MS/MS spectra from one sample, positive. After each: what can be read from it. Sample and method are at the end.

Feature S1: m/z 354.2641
strong (>30%): 182.118 [C10H16NO2+ (C10H20O2 lost)] 200.128 [C10H18NO3+ (C10H18O lost)] 224.128 [C12H18NO3+ (C8H18O lost)] 242.139 [C12H20NO4+ (C8H16 lost)] 312.253 [C18H34NO3+ (C2H2O lost)] 354.264 [C20H36NO4+ precursor]
medium (5-30%): 81.070 [C6H9+] 83.086 [C6H11+] 93.070 [C7H9+] 95.086 [C7H11+] 97.101 [C7H13+] 107.085 [C8H11+] 109.101 [C8H13+] 119.085 [C9H11+] 121.101 [C9H13+] 123.117 [C9H15+] 135.117 [C10H15+] 136.112 [C9H14N+] 137.096 [C9H13O+] 154.123 [C9H16NO+] 164.107 [C10H14NO+ (C10H22O3 lost)] 165.091 [C10H13O2+ (C10H23NO2 lost)] 178.122 [C11H16NO+ (C9H20O3 lost)] 183.102 [C10H15O3+ (C10H21NO lost)] 183.121 196.133 [C11H18NO2+ (C9H18O2 lost)] 201.132 206.118 245.226 [C18H29+ (C2H7NO4 lost)] 263.237 [C18H31O+ (C2H5NO3 lost)] 294.242 [C18H32NO2+ (C2H4O2 lost)] 313.256 336.326 337.175 337.275 337.329
The ion is C20H36NO4+. Retention 5.2 min.

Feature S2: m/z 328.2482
strong (>30%): 81.070 [C6H9+] 95.086 [C7H11+] 109.101 [C8H13+] 125.096 [C8H13O+] 133.101 [C10H13+ (C8H21NO4 lost)] 151.112 [C10H15O+ (C8H19NO3 lost)] 275.200 [C18H27O2+ (2 H2O + NH3 lost)] 277.216 293.211 [C18H29O3+ (H2O + NH3 lost)] 295.226
medium (5-30%): 79.054 [C6H7+] 83.086 [C6H11+] 91.054 [C7H7+] 93.070 [C7H9+] 95.049 [C6H7O+] 97.101 [C7H13+] 99.080 [C6H11O+] 105.070 [C8H9+] 107.086 [C8H11+] 119.086 [C9H11+] 121.101 [C9H13+] 123.080 [C8H11O+] 123.117 [C9H15+] 126.099 131.086 [C10H11+ (C8H23NO4 lost)] 135.117 [C10H15+ (C8H19NO4 lost)] 137.096 [C9H13O+ (C9H21NO3 lost)] 145.101 [C11H13+ (C7H21NO4 lost)] 149.096 [C10H13O+ (C8H21NO3 lost)] 163.112 [C11H15O+ (C7H19NO3 lost)] 169.122 [C10H17O2+ (C8H17NO2 lost)] 177.127 [C12H17O+ (C6H17NO3 lost)] 257.190 [C18H25O+ (H9NO3 lost)] 276.203 278.219 296.229
C18H34NO4+; most likely C18H30O4 as [M+NH4]+. No structure assigned. Retention 5.2 min.

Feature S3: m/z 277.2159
strong (>30%): 79.054 [C6H7+ (C12H22O2 lost)] 81.070 [C6H9+ (C12H20O2 lost)] 93.070 [C7H9+ (C11H20O2 lost)] 95.086 [C7H11+ (C11H18O2 lost)] 99.080 [C6H11O+ (C12H18O lost)] 107.086 [C8H11+ (C10H18O2 lost)] 109.101 [C8H13+ (C10H16O2 lost)] 121.101 [C9H13+ (C9H16O2 lost)] 135.117 [C10H15+ (C8H14O2 lost)] 179.143 [C12H19O+ (C6H10O lost)] 277.216 [C18H29O2+ precursor]
medium (5-30%): 83.086 [C6H11+ (C12H18O2 lost)] 91.054 [C7H7+ (C11H22O2 lost)] 94.073 95.049 [C6H7O+ (C12H22O lost)] 97.065 [C6H9O+ (C12H20O lost)] 97.101 [C7H13+ (C11H16O2 lost)] 105.070 [C8H9+ (C10H20O2 lost)] 119.086 [C9H11+ (C9H18O2 lost)] 122.104 123.117 [C9H15+ (C9H14O2 lost)] 131.086 [C10H11+ (C8H18O2 lost)] 133.101 [C10H13+ (C8H16O2 lost)] 136.120 137.132 [C10H17+ (C8H12O2 lost)] 145.101 [C11H13+ (C7H16O2 lost)] 147.117 [C11H15+ (C7H14O2 lost)] 149.132 [C11H17+ (C7H12O2 lost)] 151.112 [C10H15O+ (C8H14O lost)] 159.117 [C12H15+ (C6H14O2 lost)] 161.133 [C12H17+ (C6H12O2 lost)] 163.112 [C11H15O+ (C7H14O lost)] 163.148 [C12H19+ (C6H10O2 lost)] 173.132 [C13H17+ (C5H12O2 lost)] 177.127 [C12H17O+ (C6H12O lost)] 180.146
The ion is C18H29O2+. Retention 5.2 min.

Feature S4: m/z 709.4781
strong (>30%): 134.982 [CH5NaO4P+] 597.486 598.490 [C37H67NaO4+•]
medium (5-30%): 79.054 [C6H7+] 81.070 [C6H9+] 83.086 [C6H11+] 91.054 [C7H7+] 93.070 [C7H9+] 95.086 [C7H11+] 105.070 [C8H9+] 107.086 [C8H11+] 109.101 [C8H13+] 119.086 [C9H11+] 121.101 [C9H13+] 123.117 [C9H15+] 135.117 [C10H15+] 575.502 576.508 599.498 [C37H68NaO4+ (CH3O4P lost)] 709.477 [C38H71NaO8P+ precursor]
weak (<5%): 85.102 97.102 113.001 133.103 137.134 147.119 161.134 169.028 261.225 317.252 337.276 339.196 [C22H27O3+] 417.276 447.354 453.246 597.398
C38H71NaO8P+; most likely C38H71O8P as [M+Na]+. No structure assigned. Likely class: Glycerophospholipids. Retention 5.2 min.
Candidates for C38H71O8P [M+Na]+, with the chance of each: CCCCCC=CCC=CCCCCCCCC(=O)OC(COC(=O)CCCCCCCCCCCCCCC)COP(=O)(O)OC: 30%; CCCCCC=CCC=CCCCCCCCC(=O)OCC(COP(=O)(O)OC)OC(=O)CCCCCCCCCCCCCCC (in silico): 5%; CCCCCCC=CCC=CCCCCCCCC(=O)OC(COC(=O)CCCCCCCCCCCCCC)COP(=O)(O)OC: 4%; CCCCCC=CCC=CCCCCCCCCCC(=O)OC(COC(=O)CCCCCCCCCCCCC)COP(=O)(O)OC: 3%; other: 58%

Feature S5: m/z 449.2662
strong (>30%): 113.000 [CH6O4P+] 169.026 [C4H10O5P+] 337.273 [C21H37O3+ (CH5O4P lost)]
medium (5-30%): 81.070 [C6H9+] 83.086 [C6H11+] 93.070 [C7H9+] 95.086 [C7H11+] 97.101 [C7H13+] 107.086 [C8H11+] 109.101 [C8H13+] 119.086 [C9H11+] 121.101 [C9H13+] 123.117 [C9H15+] 133.101 [C10H13+] 263.237 [C18H31O+ (C4H11O6P lost)] 338.277
weak (<5%): 79.054 [C6H7+] 91.054 [C7H7+] 96.089 97.065 105.070 111.117 135.117 [C10H15+] 137.133 147.117 [C11H15+] 149.133 161.133 163.148 170.030 175.148 187.037 [C4H12O6P+] 245.226 [C18H29+] 264.240 339.280 386.266 447.346
C22H42O7P+; most likely C22H41O7P as [M+H]+. No structure assigned. Likely class: Glycerophospholipids. Retention 5.2 min.
Candidates for C22H41O7P [M+H]+, with the chance of each: CCCCCC=CCC=CCCCCCCCC(=O)OCC(O)COP(=O)(O)OC: 44%; CCCCCC=CCC=CCCCCCCCC(=O)OC(CO)COP(=O)(O)OC (in silico): 5%; other: 51%

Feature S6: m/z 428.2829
strong (>30%): 166.053 [C5H12NO3S+] 364.285 [C22H38NO3+ (CH4OS lost)]
medium (5-30%): 75.027 102.055 [C4H8NO2+] 149.027 [C5H9O3S+] 167.057 318.279 [C21H36NO+ (C2H6O3S lost)] 365.288
weak (<5%): 81.070 [C6H9+] 83.086 [C6H11+] 93.070 [C7H9+] 95.086 [C7H11+] 100.039 107.086 [C8H11+] 109.101 [C8H13+] 119.086 [C9H11+] 120.048 [C4H10NOS+] 121.101 [C9H13+] 131.016 148.043 150.029 168.048 [C8H10NOS+] 290.247 [C19H32NO+ (C4H10O3S lost)] 319.283 366.291 385.232 410.272 428.284 [C23H42NO4S+ precursor]
Level 3: related to FA 18:2 amide of methionine, with +O (+15.9949 Da). That gives C23H41NO4S ([M+H]+). The scaffold is a hypothesis. Retention 5.3 min.

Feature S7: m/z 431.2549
strong (>30%): 113.000 [CH6O4P+] 169.026 [C4H10O5P+]
medium (5-30%): 81.070 [C6H9+] 95.086 [C7H11+] 119.086 [C9H11+] 170.029
weak (<5%): 79.054 83.086 91.054 93.070 105.070 107.086 109.101 121.101 123.117 133.101 135.080 147.117 163.148 245.226 263.237 [C18H31O+ (C4H9O5P lost)] 368.316
The ion is C22H40O6P+. Another ion of the same compound would help confirm this. Retention 5.3 min.

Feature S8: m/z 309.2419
strong (>30%): 79.054 [C6H7+] 81.070 [C6H9+] 83.086 [C6H11+] 93.070 [C7H9+] 95.086 [C7H11+] 107.086 [C8H11+] 109.101 [C8H13+] 121.101 [C9H13+ (C10H20O3 lost)] 125.096 [C8H13O+ (C11H20O2 lost)] 133.101 [C10H13+ (C9H20O3 lost)] 135.117 [C10H15+ (C9H18O3 lost)] 277.216 [C18H29O2+ (CH4O lost)] 293.174 309.242 [C19H33O3+ precursor]
medium (5-30%): 83.049 [C5H7O+] 91.054 [C7H7+] 95.049 [C6H7O+] 97.065 [C6H9O+] 97.101 [C7H13+] 99.080 [C6H11O+] 105.070 [C8H9+] 111.080 [C7H11O+ (C12H22O2 lost)] 119.086 [C9H11+ (C10H22O3 lost)] 123.117 [C9H15+ (C10H18O3 lost)] 131.086 137.096 [C9H13O+ (C10H20O2 lost)] 139.112 [C9H15O+ (C10H18O2 lost)] 145.101 147.117 [C11H15+ (C8H18O3 lost)] 149.133 [C11H17+ (C8H16O3 lost)] 151.112 [C10H15O+ (C9H18O2 lost)] 161.132 [C12H17+ (C7H16O3 lost)] 165.127 [C11H17O+ (C8H16O2 lost)] 175.148 [C13H19+ (C6H14O3 lost)] 259.205 [C18H27O+ (CH6O2 lost)] 278.219
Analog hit: FA 18:1;O methyl ester | [M+H-H2O]+ | delta +13.9793 | +O -H2. That gives C19H33O3+. The scaffold is a hypothesis. Retention 5.3 min.

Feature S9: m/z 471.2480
strong (>30%): 134.982 [CH5NaO4P+] 337.273 471.248 [C22H41NaO7P+ precursor]
medium (5-30%): 81.070 [C6H9+] 83.086 [C6H11+] 95.086 [C7H11+] 109.101 [C8H13+] 209.019 [C4H11NaO6P+] 216.160 300.289 338.277 359.256 [C21H36NaO3+ (CH5O4P lost)]
weak (<5%): 79.054 91.054 93.070 [C7H9+] 97.065 97.101 105.070 107.086 119.086 121.101 123.117 [C9H15+] 133.101 135.117 135.986 147.117 161.133 176.992 198.149 282.279 360.259 377.267 439.221 447.348 453.238 454.390
C22H41NaO7P+; most likely C22H41O7P as [M+Na]+. No structure assigned. Likely class: Glycerophospholipids. Retention 5.3 min.
Candidates for C22H41O7P [M+Na]+, with the chance of each: CCCCCC=CCC=CCCCCCCCC(=O)OCC(O)COP(=O)(O)OC: 43%; CCCCCC=CCC=CCCCCCCCC(=O)OC(CO)COP(=O)(O)OC (in silico): 6%; other: 51%

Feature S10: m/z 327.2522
strong (>30%): 76.040 81.070 [C6H9+] 93.070 [C7H9+] 95.086 [C7H11+] 107.086 [C8H11+] 109.101 [C8H13+] 121.101 [C9H13+] 277.216 [C18H29O2+ (CH6O2 lost)] 295.226 [C18H31O3+ (CH4O lost)] 309.242 [C19H33O3+ (H2O lost)]
medium (5-30%): 79.054 [C6H7+] 83.086 [C6H11+] 85.101 [C6H13+] 91.054 [C7H7+] 97.065 [C6H9O+] 97.101 [C7H13+] 105.070 [C8H9+] 111.080 [C7H11O+] 119.086 [C9H11+] 123.117 [C9H15+] 125.096 [C8H13O+] 133.101 [C10H13+ (C9H22O4 lost)] 135.117 [C10H15+ (C9H20O4 lost)] 137.096 [C9H13O+ (C10H22O3 lost)] 139.112 [C9H15O+ (C10H20O3 lost)] 147.117 [C11H15+ (C8H20O4 lost)] 149.133 [C11H17+ (C8H18O4 lost)] 151.112 [C10H15O+ (C9H20O3 lost)] 161.133 [C12H17+ (C7H18O4 lost)] 165.128 [C11H17O+ (C8H18O3 lost)] 173.119 231.211 [C17H27+ (C2H8O4 lost)] 249.221 [C17H29O+ (C2H6O3 lost)] 259.205 [C18H27O+ (CH8O3 lost)] 278.219 310.245
C19H35O4+; most likely C19H34O4 as [M+H]+. No structure assigned. Retention 5.3 min.

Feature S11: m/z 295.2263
strong (>30%): 81.070 [C6H9+] 93.070 [C7H9+] 95.049 [C6H7O+] 151.112 [C10H15O+ (C8H16O2 lost)] 277.216 [C18H29O2+ (H2O lost)]
medium (5-30%): 79.054 [C6H7+] 81.034 [C5H5O+] 83.049 [C5H7O+] 83.086 [C6H11+] 91.054 [C7H7+] 95.086 [C7H11+] 97.101 [C7H13+ (C11H18O3 lost)] 99.081 [C6H11O+ (C12H20O2 lost)] 105.070 [C8H9+ (C10H22O3 lost)] 107.086 [C8H11+ (C10H20O3 lost)] 109.065 [C7H9O+ (C11H22O2 lost)] 109.101 [C8H13+ (C10H18O3 lost)] 119.086 [C9H11+ (C9H20O3 lost)] 121.101 [C9H13+ (C9H18O3 lost)] 123.117 [C9H15+ (C9H16O3 lost)] 125.096 [C8H13O+ (C10H18O2 lost)] 133.101 [C10H13+ (C8H18O3 lost)] 135.117 [C10H15+ (C8H16O3 lost)] 147.117 [C11H15+ (C7H16O3 lost)] 149.133 [C11H17+ (C7H14O3 lost)] 161.133 [C12H17+ (C6H14O3 lost)] 163.148 [C12H19+ (C6H12O3 lost)] 165.128 [C11H17O+ (C7H14O2 lost)] 171.117 179.143 [C12H19O+ (C6H12O2 lost)] 231.211 [C17H27+ (CH2O2 + H2O lost)] 241.195 [C18H25+ (3 H2O lost)] 249.221 [C17H29O+ (CH2O2 lost)] 259.206 [C18H27O+ (2 H2O lost)] 278.219 295.226 [C18H31O3+ precursor]
The ion is C18H31O3+. Likely class: Fatty Acyls. Retention 5.3 min.

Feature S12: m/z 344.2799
strong (>30%): 81.070 [C6H9+] 93.070 [C7H9+] 95.086 [C7H11+] 107.086 [C8H11+] 109.101 [C8H13+] 121.101 [C9H13+] 149.133 [C11H17+ (C8H21NO4 lost)] 155.107 [C9H15O2+ (C10H23NO2 lost)] 173.117 [C9H17O3+ (C10H21NO lost)] 277.216 [C18H29O2+ (CH9NO2 lost)] 309.242 [C19H33O3+ (H2O + NH3 lost)]
medium (5-30%): 79.054 [C6H7+] 83.086 [C6H11+] 91.054 [C7H7+] 95.049 [C6H7O+] 97.065 [C6H9O+] 97.101 [C7H13+] 99.080 [C6H11O+] 105.070 [C8H9+] 111.080 [C7H11O+] 119.086 [C9H11+] 123.117 [C9H15+] 125.096 [C8H13O+] 133.101 [C10H13+] 135.117 [C10H15+] 137.096 [C9H13O+] 139.112 [C9H15O+] 147.117 [C11H15+ (C8H23NO4 lost)] 159.117 [C12H15+ (C7H23NO4 lost)] 161.133 [C12H17+ (C7H21NO4 lost)] 187.133 [C10H19O3+ (C9H19NO lost)] 195.138 259.205 [C18H27O+ (CH11NO3 lost)] 278.219 295.226 [C18H31O3+ (CH7NO lost)] 310.245
C19H38NO4+; most likely C19H34O4 as [M+NH4]+. No structure assigned. Likely class: Fatty Acyls. Retention 5.3 min.

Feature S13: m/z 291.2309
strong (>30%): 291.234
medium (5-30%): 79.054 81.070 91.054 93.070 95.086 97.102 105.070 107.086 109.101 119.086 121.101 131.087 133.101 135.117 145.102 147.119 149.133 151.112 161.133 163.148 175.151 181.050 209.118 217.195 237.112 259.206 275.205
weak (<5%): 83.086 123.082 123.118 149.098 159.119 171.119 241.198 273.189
Not annotated. Retention 5.3 min.

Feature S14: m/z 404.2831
strong (>30%): 166.053 [C5H12NO3S+] 340.285 [C20H38NO3+ (CH4OS lost)]
medium (5-30%): 75.027 [C3H7S+] 102.055 [C4H8NO2+] 149.027 [C5H9O3S+] 167.057 294.279 [C19H36NO+ (C2H6O3S lost)] 341.289 404.281 [C21H42NO4S+ precursor]
weak (<5%): 81.070 95.086 131.016 133.065 148.043 148.079 168.048 264.268 294.131 295.282 342.291 363.216 386.271
C21H42NO4S+; most likely C21H41NO4S as [M+H]+. No structure assigned. Retention 5.3 min.
Candidates for C21H41NO4S [M+H]+, with the chance of each: 2-(hexadecanoylamino)-4-methylsulfinylbutanoic acid, CCCCCCCCCCCCCCCC(=O)NC(CCS(C)=O)C(=O)O (in silico): 14%; other: 86%

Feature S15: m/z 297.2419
strong (>30%): 81.070 [C6H9+] 83.086 [C6H11+] 95.086 [C7H11+] 97.101 [C7H13+] 99.080 [C6H11O+ (C12H22O2 lost)] 107.086 [C8H11+ (C10H22O3 lost)] 109.101 [C8H13+ (C10H20O3 lost)] 121.101 [C9H13+ (C9H20O3 lost)] 125.096 [C8H13O+ (C10H20O2 lost)] 135.117 [C10H15+ (C8H18O3 lost)] 147.117 [C11H15+ (C7H18O3 lost)] 261.221 [C18H29O+ (2 H2O lost)] 279.231 [C18H31O2+ (H2O lost)]
medium (5-30%): 79.054 [C6H7+] 93.070 [C7H9+] 97.065 [C6H9O+] 105.070 [C8H9+ (C10H24O3 lost)] 119.086 [C9H11+ (C9H22O3 lost)] 123.117 [C9H15+ (C9H18O3 lost)] 131.086 [C10H11+ (C8H22O3 lost)] 133.101 [C10H13+ (C8H20O3 lost)] 137.133 [C10H17+ (C8H16O3 lost)] 149.133 [C11H17+ (C7H16O3 lost)] 153.127 [C10H17O+ (C8H16O2 lost)] 161.133 [C12H17+ (C6H16O3 lost)] 163.148 [C12H19+ (C6H14O3 lost)] 165.127 [C11H17O+ (C7H16O2 lost)] 173.133 181.159 [C12H21O+ (C6H12O2 lost)] 183.138 [C11H19O2+ (C7H14O lost)] 189.112 243.211 [C18H27+ (3 H2O lost)] 262.224 280.235 280.264 297.241 [C18H33O3+ precursor]
The ion is C18H33O3+. Retention 5.4 min.

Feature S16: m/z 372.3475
strong (>30%): 116.107 [C6H14NO+] 282.279 [C18H36NO+ (C4H10O2 lost)] 300.289 [C18H38NO2+ (C4H8O lost)] 372.347 [C22H46NO3+ precursor]
medium (5-30%): 81.070 [C6H9+] 83.086 [C6H11+] 95.086 [C7H11+] 97.101 [C7H13+] 109.101 [C8H13+] 117.110 252.268 [C17H34N+ (C5H12O3 lost)] 264.268 270.279 [C17H36NO+ (C5H10O2 lost)] 283.282 301.292 354.337 [C22H44NO2+ (H2O lost)]
weak (<5%): 79.055 85.101 86.060 90.055 107.085 111.117 114.091 121.101 123.117 135.117 143.070 254.284 [C17H36N+ (C5H10O3 lost)] 265.248 265.273 271.282 284.286 302.295 336.326 354.299 355.341
C22H46NO3+; most likely C22H45NO3 as [M+H]+. No structure assigned. Retention 5.4 min.

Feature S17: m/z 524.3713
strong (>30%): 104.107 [C5H14NO+] 184.073 [C5H15NO4P+]
medium (5-30%): 86.097 [C5H12N+] 125.000 [C2H6O4P+] 185.077 506.360 [C26H53NO6P+ (H2O lost)] 524.371 [C26H55NO7P+ precursor]
weak (<5%): 105.110 258.110 341.305 507.363
Level 3: LPC 18:0 | C26H54NO7P | [M+H]+. Retention 5.4 min.

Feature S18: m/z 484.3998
strong (>30%): 230.175 [C12H24NO3+] 280.263 [C18H34NO+] 298.273 [C18H36NO2+ (C10H18O3 lost)] 484.400 [C28H54NO5+ precursor]
medium (5-30%): 79.055 [C6H7+] 81.070 [C6H9+] 93.070 [C7H9+] 95.086 [C7H11+] 109.101 [C8H13+] 121.101 [C9H13+] 198.149 [C11H20NO2+] 231.179 281.267 299.277 316.283 [C18H38NO3+ (C10H16O2 lost)] 466.390 [C28H52NO4+ (H2O lost)]
weak (<5%): 83.086 [C6H11+] 89.060 90.056 97.102 [C7H13+] 105.071 107.087 117.092 119.087 123.118 133.103 135.118 139.113 149.134 228.163 250.255 262.257 268.266 283.267 300.293 447.353
Ion formula probably C28H54NO5+. Retention 5.4 min.

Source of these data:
Sample origin: Zea mays with Bacillus subtilis
Instrument: Q-Exactive
Study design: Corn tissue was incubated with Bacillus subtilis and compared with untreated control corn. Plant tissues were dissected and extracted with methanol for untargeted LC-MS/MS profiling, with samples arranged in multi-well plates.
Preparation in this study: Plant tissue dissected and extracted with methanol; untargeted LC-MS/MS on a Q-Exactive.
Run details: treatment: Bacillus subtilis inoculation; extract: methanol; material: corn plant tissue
Dataset: Corn-Bacillus Interaction V
